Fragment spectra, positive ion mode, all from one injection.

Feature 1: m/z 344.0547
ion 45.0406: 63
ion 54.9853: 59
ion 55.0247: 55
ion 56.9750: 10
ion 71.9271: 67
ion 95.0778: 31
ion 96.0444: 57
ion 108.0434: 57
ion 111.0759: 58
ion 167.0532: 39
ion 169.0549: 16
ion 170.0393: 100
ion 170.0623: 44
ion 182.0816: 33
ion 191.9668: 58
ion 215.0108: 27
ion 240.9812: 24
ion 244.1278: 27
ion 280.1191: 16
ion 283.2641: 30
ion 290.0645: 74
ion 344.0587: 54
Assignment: Likely formula C11H15NO10 ([M+Na]+, ion C11H15NNaO10+). Class: Carboxylic acids and derivatives. Another ion of the same compound would help confirm this. Estimated probability 0.92. RT 3.2 min. Collision energy 20.
Annotated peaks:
96.0444 C5H6NO+
108.0434 C6H6NO+
111.0759 C5H12NaO+
167.0532 C5H11O6+
182.0816 C9H12NO3+
344.0587 C11H15NNaO10+ precursor

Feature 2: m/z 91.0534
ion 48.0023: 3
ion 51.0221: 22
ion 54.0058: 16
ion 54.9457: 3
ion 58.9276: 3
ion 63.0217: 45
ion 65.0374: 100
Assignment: Composition C7H7+; not identified further. Estimated probability 0.99. RT 3.2 min. Collision energy 20.
Annotated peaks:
51.0221 C4H3+
63.0217 C5H3+
65.0374 C5H5+

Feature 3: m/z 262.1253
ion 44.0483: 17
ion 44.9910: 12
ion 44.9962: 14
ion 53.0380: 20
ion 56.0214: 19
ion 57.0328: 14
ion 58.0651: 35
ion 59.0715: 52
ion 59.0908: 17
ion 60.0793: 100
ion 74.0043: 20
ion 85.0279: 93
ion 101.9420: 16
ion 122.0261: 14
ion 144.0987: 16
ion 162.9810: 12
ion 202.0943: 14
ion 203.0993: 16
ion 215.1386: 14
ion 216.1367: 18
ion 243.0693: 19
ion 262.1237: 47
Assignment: CAR 4:1;O2, C11H19NO6, [M+H]+; acylcarnitine by its class-specific fragments. Only the carbons, unsaturation and extra oxygens of the chain are known. RT 2.9 min. Collision energy 20.
Annotated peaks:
44.0483 C2H6N+
44.9962 CHO2+
53.0380 C4H5+
57.0328 C3H5O+
58.0651 C3H8N+
60.0793 C3H10N+
85.0279 C4H5O2+

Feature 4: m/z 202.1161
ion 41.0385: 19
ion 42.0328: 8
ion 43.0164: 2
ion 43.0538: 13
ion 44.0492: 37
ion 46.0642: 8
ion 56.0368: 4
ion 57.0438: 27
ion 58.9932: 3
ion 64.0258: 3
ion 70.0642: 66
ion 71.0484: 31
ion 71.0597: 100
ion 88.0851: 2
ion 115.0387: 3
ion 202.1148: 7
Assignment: Likely formula C8H15N3O3 ([M+H]+, ion C8H16N3O3+). Class: Carboxylic acids and derivatives. Estimated probability 0.98. RT 3.1 min. Collision energy 20.
Annotated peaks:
41.0385 C3H5+
42.0328 C2H4N+
43.0538 C3H7+
44.0492 C2H6N+
46.0642 C2H8N+
57.0438 C2H5N2+
70.0642 C4H8N+
71.0484 C4H7O+
71.0597 C3H7N2+
Ranked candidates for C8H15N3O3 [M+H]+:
2-Oxo-5-(3,3-dimethylguanidine-1-yl)pentanoic acid, CN(C)C(N)=NCCCC(=O)C(=O)O: 0.35
5-(3,3'-dimethylguanidino)-2-oxopentanoate, CN=C(NC)NCCCC(=O)C(=O)O: 0.26
CN(C)NC=NCCCC(=O)C(=O)O: 0.05
other: 0.34

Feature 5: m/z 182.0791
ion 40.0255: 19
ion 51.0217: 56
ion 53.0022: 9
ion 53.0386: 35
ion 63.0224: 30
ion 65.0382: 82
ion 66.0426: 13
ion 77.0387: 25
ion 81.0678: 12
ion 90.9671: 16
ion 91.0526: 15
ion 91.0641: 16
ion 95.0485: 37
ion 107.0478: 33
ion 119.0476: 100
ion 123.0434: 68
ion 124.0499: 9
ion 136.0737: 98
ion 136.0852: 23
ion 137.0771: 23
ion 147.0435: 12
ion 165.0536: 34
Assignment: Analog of Metyrosine (CC(N)(Cc1ccc(O)cc1)C(=O)O); mass difference -14.0157, -CH2. 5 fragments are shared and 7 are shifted. That gives C9H11NO3 ([M+H]+). The link is tentative. Co-elutes with scan 1, which gives this ion as a fragment: possibly formed in the source. RT 3.1 min. Collision energy 20.
Annotated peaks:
51.0217 C4H3+
53.0386 C4H5+
63.0224 C5H3+
65.0382 C5H5+
77.0387 C6H5+
91.0526 C7H7+
95.0485 C6H7O+
107.0478 C7H7O+
119.0476 C8H7O+
123.0434 C7H7O2+
136.0737 C8H10NO+
165.0536 C9H9O3+

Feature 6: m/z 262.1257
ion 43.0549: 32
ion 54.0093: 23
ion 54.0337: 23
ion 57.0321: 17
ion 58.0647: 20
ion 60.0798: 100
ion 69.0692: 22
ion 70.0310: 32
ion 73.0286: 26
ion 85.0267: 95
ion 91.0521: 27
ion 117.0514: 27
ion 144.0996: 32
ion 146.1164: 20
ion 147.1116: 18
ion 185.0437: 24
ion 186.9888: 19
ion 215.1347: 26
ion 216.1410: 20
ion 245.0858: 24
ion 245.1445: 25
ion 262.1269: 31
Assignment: CAR 4:1;O2, C11H19NO6, [M+H]+; acylcarnitine by its class-specific fragments. RT 3.1 min. Collision energy 20.
Annotated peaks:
43.0549 C3H7+
54.0337 C3H4N+
57.0321 C3H5O+
58.0647 C3H8N+
60.0798 C3H10N+
69.0692 C5H9+
73.0286 C3H5O2+
85.0267 C4H5O2+
91.0521 C7H7+
144.0996 C7H14NO2+
146.1164 C7H16NO2+
185.0437 C8H9O5+
262.1269 C11H20NO6+ precursor

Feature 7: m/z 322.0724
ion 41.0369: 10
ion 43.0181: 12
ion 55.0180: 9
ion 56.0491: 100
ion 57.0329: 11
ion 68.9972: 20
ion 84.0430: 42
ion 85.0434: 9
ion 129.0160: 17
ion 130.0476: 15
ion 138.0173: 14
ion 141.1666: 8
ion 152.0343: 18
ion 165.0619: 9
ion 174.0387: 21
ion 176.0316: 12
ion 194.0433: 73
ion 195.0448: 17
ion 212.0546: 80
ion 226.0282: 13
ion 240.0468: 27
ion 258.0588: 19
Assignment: Likely formula C11H15NO10 ([M+H]+, ion C11H16NO10+). Class: Carboxylic acids and derivatives. Estimated probability 0.95. RT 3.2 min. Collision energy 20.
Annotated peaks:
41.0369 C3H5+
43.0181 C2H3O+
55.0180 C3H3O+
56.0491 C3H6N+
57.0329 C3H5O+
68.9972 C3HO2+
84.0430 C4H6NO+
129.0160 C5H5O4+
130.0476 C5H8NO3+
138.0173 C6H4NO3+
152.0343 C7H6NO3+
174.0387 C6H8NO5+
176.0316 C9H6NO3+
194.0433 C9H8NO4+
212.0546 C9H10NO5+
258.0588 C10H12NO7+
Ranked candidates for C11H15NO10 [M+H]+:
O=C(O)CCC(NC(=O)CC(O)(CC(=O)O)C(=O)O)C(=O)O: 0.10
O=C(O)CCC(NC(=O)C(O)(CC(=O)O)CC(=O)O)C(=O)O: 0.07
other: 0.83

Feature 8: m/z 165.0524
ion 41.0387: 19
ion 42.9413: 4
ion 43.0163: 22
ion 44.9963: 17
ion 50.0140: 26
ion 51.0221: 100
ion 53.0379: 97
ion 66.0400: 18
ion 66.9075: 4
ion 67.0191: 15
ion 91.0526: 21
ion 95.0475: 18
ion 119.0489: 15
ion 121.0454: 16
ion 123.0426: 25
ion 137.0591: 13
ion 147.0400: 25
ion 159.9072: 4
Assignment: Composition C9H9O3+; not identified further. Estimated probability 1.00. RT 3.0 min. Collision energy 20.
Annotated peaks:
41.0387 C3H5+
43.0163 C2H3O+
44.9963 CHO2+
51.0221 C4H3+
53.0379 C4H5+
67.0191 C4H3O+
91.0526 C7H7+
95.0475 C6H7O+
119.0489 C8H7O+
123.0426 C7H7O2+
137.0591 C8H9O2+

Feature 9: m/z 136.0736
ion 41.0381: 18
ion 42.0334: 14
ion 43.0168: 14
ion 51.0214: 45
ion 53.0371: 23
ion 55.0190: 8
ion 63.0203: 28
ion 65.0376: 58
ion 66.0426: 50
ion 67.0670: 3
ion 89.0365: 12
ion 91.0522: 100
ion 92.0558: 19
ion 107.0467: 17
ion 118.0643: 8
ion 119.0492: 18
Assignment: Composition C8H10NO+; not identified further. Estimated probability 1.00. RT 3.1 min. Collision energy 20.
Annotated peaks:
41.0381 C3H5+
42.0334 C2H4N+
43.0168 C2H3O+
51.0214 C4H3+
53.0371 C4H5+
55.0190 C3H3O+
65.0376 C5H5+
89.0365 C7H5+
91.0522 C7H7+
107.0467 C7H7O+
118.0643 C8H8N+
119.0492 C8H7O+

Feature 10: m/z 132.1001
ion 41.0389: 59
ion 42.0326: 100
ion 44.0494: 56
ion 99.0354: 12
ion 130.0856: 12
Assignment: Composition C6H14NO2+; not identified further. Estimated probability 0.96. RT 2.9 min. Collision energy 20.
Annotated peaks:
41.0389 C3H5+
42.0326 C2H4N+
44.0494 C2H6N+
Ranked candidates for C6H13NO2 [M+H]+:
4-(2-Hydroxyethyl)morpholine, OCCN1CCOCC1: 0.10
other: 0.90

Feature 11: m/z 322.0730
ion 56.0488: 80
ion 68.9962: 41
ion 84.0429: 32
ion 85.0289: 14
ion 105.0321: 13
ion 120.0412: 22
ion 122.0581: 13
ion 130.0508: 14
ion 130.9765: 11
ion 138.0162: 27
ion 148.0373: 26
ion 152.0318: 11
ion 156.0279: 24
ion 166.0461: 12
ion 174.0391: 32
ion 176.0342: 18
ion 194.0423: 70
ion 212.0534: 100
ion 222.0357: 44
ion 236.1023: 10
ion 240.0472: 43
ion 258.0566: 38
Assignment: Likely formula C11H15NO10 ([M+H]+, ion C11H16NO10+). Class: Carboxylic acids and derivatives. Estimated probability 0.95. RT 3.2 min. Collision energy 20.
Annotated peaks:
56.0488 C3H6N+
68.9962 C3HO2+
84.0429 C4H6NO+
85.0289 C4H5O2+
105.0321 C7H5O+
122.0581 C7H8NO+
130.0508 C5H8NO3+
138.0162 C6H4NO3+
148.0373 C8H6NO2+
152.0318 C7H6NO3+
156.0279 C6H6NO4+
174.0391 C6H8NO5+
176.0342 C9H6NO3+
194.0423 C9H8NO4+
212.0534 C9H10NO5+
240.0472 C10H10NO6+
Ranked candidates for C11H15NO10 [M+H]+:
O=C(O)CCC(NC(=O)CC(O)(CC(=O)O)C(=O)O)C(=O)O: 0.10
O=C(O)CCC(NC(=O)C(O)(CC(=O)O)CC(=O)O)C(=O)O: 0.07
other: 0.83

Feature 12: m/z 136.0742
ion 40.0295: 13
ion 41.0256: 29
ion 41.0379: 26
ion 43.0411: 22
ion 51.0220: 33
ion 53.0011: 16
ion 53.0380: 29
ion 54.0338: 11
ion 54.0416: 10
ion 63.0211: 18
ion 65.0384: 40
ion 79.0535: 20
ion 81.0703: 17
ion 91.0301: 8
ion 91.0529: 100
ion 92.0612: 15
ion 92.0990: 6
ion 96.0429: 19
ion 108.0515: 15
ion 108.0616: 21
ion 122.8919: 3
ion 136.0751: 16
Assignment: Composition C8H10NO+; not identified further. Estimated probability 0.95. RT 3.1 min. Collision energy 20.
Annotated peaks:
41.0379 C3H5+
51.0220 C4H3+
53.0011 C3HO+
53.0380 C4H5+
54.0338 C3H4N+
63.0211 C5H3+
65.0384 C5H5+
79.0535 C6H7+
81.0703 C6H9+
91.0529 C7H7+
96.0429 C5H6NO+
136.0751 C8H10NO+ precursor

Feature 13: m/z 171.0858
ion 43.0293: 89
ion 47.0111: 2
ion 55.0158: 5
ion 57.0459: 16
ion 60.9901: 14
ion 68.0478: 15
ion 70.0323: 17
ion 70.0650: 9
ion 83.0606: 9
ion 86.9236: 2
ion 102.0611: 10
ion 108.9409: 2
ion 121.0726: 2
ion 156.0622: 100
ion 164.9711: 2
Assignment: Composition C6H11N4O2+; not identified further. Class: Diazines. Estimated probability 0.99. RT 3.1 min. Collision energy 20.
Annotated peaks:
57.0459 C2H5N2+
68.0478 C4H6N+
70.0650 C4H8N+
83.0606 C4H7N2+

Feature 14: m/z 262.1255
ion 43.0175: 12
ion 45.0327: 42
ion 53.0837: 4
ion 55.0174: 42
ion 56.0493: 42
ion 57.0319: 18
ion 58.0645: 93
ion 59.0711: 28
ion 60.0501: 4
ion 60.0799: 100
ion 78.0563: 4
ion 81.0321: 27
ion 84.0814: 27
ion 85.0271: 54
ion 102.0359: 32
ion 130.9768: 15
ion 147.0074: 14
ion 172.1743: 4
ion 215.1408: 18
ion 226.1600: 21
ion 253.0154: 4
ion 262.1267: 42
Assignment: Lipid: CAR 4:1;O2 (C11H19NO6, [M+H]+). RT 3.1 min. Collision energy 20.
Annotated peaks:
43.0175 C2H3O+
45.0327 C2H5O+
55.0174 C3H3O+
56.0493 C3H6N+
57.0319 C3H5O+
58.0645 C3H8N+
60.0799 C3H10N+
78.0563 C2H8NO2+
81.0321 C5H5O+
84.0814 C5H10N+
85.0271 C4H5O2+
262.1267 C11H20NO6+ precursor

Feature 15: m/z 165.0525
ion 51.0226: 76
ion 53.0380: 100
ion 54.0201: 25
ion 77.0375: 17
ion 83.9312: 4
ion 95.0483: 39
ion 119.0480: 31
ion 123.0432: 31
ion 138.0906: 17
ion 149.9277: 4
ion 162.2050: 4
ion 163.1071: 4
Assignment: Composition C9H9O3+; not identified further. Estimated probability 1.00. RT 3.1 min. Collision energy 20.
Annotated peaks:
51.0226 C4H3+
53.0380 C4H5+
77.0375 C6H5+
95.0483 C6H7O+
119.0480 C8H7O+
123.0432 C7H7O2+

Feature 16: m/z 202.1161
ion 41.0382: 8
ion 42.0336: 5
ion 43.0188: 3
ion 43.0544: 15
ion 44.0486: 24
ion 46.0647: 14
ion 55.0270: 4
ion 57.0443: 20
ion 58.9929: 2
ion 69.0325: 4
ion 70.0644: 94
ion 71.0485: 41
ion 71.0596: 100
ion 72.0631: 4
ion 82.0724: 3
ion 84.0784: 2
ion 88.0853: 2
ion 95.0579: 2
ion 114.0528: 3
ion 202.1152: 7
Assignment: Likely formula C8H15N3O3 ([M+H]+, ion C8H16N3O3+). Class: Carboxylic acids and derivatives. Estimated probability 0.98. RT 2.9 min. Collision energy 20.
Annotated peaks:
41.0382 C3H5+
42.0336 C2H4N+
43.0544 C3H7+
44.0486 C2H6N+
46.0647 C2H8N+
57.0443 C2H5N2+
69.0325 C4H5O+
70.0644 C4H8N+
71.0485 C4H7O+
71.0596 C3H7N2+
202.1152 C8H16N3O3+ precursor
Ranked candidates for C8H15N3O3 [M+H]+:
2-Oxo-5-(3,3-dimethylguanidine-1-yl)pentanoic acid, CN(C)C(N)=NCCCC(=O)C(=O)O: 0.35
5-(3,3'-dimethylguanidino)-2-oxopentanoate, CN=C(NC)NCCCC(=O)C(=O)O: 0.26
CN(C)NC=NCCCC(=O)C(=O)O: 0.05
other: 0.34

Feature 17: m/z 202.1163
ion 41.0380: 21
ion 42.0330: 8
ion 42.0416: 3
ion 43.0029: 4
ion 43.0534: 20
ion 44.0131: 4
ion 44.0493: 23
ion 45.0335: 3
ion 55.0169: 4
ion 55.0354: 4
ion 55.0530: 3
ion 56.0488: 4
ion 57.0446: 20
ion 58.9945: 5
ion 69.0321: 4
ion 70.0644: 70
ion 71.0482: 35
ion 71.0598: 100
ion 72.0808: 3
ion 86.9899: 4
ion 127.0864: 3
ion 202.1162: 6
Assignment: Likely formula C8H15N3O3 ([M+H]+, ion C8H16N3O3+). Class: Carboxylic acids and derivatives. Estimated probability 0.96. RT 3.1 min. Collision energy 20.
Annotated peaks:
41.0380 C3H5+
42.0330 C2H4N+
43.0534 C3H7+
44.0493 C2H6N+
57.0446 C2H5N2+
69.0321 C4H5O+
70.0644 C4H8N+
71.0482 C4H7O+
71.0598 C3H7N2+
202.1162 C8H16N3O3+ precursor
Ranked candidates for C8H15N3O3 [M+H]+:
2-Oxo-5-(3,3-dimethylguanidine-1-yl)pentanoic acid, CN(C)C(N)=NCCCC(=O)C(=O)O: 0.34
5-(3,3'-dimethylguanidino)-2-oxopentanoate, CN=C(NC)NCCCC(=O)C(=O)O: 0.26
CN(C)NC=NCCCC(=O)C(=O)O: 0.05
other: 0.35

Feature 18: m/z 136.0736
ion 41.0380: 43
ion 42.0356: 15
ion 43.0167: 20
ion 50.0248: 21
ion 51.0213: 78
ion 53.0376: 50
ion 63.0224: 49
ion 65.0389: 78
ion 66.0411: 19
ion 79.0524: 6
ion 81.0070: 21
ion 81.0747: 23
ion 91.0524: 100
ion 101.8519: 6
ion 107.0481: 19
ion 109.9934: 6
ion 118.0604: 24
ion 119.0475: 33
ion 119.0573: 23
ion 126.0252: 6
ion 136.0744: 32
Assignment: Composition C8H10NO+; not identified further. Estimated probability 1.00. RT 3.1 min. Collision energy 20.
Annotated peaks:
41.0380 C3H5+
43.0167 C2H3O+
51.0213 C4H3+
53.0376 C4H5+
63.0224 C5H3+
65.0389 C5H5+
79.0524 C6H7+
91.0524 C7H7+
107.0481 C7H7O+
119.0475 C8H7O+
136.0744 C8H10NO+ precursor

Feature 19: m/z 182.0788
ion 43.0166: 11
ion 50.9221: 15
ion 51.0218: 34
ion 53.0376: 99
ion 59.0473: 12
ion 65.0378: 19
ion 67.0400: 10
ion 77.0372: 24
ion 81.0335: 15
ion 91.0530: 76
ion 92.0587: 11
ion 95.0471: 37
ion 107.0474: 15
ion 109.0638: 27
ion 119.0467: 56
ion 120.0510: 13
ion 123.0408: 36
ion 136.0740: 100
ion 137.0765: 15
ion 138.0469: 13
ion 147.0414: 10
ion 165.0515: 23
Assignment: Composition C9H12NO3+; not identified further. Class: Carboxylic acids and derivatives. Estimated probability 1.00. RT 3.1 min. Collision energy 20.
Annotated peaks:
43.0166 C2H3O+
51.0218 C4H3+
53.0376 C4H5+
59.0473 C3H7O+
65.0378 C5H5+
77.0372 C6H5+
81.0335 C5H5O+
91.0530 C7H7+
95.0471 C6H7O+
107.0474 C7H7O+
109.0638 C7H9O+
119.0467 C8H7O+
136.0740 C8H10NO+
147.0414 C9H7O2+

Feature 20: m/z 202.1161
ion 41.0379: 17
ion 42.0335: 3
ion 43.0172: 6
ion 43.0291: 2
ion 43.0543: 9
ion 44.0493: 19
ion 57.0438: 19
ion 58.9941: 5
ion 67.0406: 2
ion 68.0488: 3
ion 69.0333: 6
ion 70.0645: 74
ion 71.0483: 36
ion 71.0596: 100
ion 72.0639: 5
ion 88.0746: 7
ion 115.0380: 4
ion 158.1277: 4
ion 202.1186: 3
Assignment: Likely formula C8H15N3O3 ([M+H]+, ion C8H16N3O3+). Class: Carboxylic acids and derivatives. Estimated probability 0.97. RT 3.1 min. Collision energy 20.
Annotated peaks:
41.0379 C3H5+
43.0172 C2H3O+
43.0543 C3H7+
44.0493 C2H6N+
57.0438 C2H5N2+
69.0333 C4H5O+
70.0645 C4H8N+
71.0483 C4H7O+
71.0596 C3H7N2+
88.0746 C4H10NO+
202.1186 C8H16N3O3+ precursor
Ranked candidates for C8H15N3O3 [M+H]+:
2-Oxo-5-(3,3-dimethylguanidine-1-yl)pentanoic acid, CN(C)C(N)=NCCCC(=O)C(=O)O: 0.35
5-(3,3'-dimethylguanidino)-2-oxopentanoate, CN=C(NC)NCCCC(=O)C(=O)O: 0.26
CN(C)NC=NCCCC(=O)C(=O)O: 0.05
other: 0.34

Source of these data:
Species: Homo sapiens
Mass spectrometer: Bruker TIMS tof MS
Extract: FASP filtrate
Material: urine
Sample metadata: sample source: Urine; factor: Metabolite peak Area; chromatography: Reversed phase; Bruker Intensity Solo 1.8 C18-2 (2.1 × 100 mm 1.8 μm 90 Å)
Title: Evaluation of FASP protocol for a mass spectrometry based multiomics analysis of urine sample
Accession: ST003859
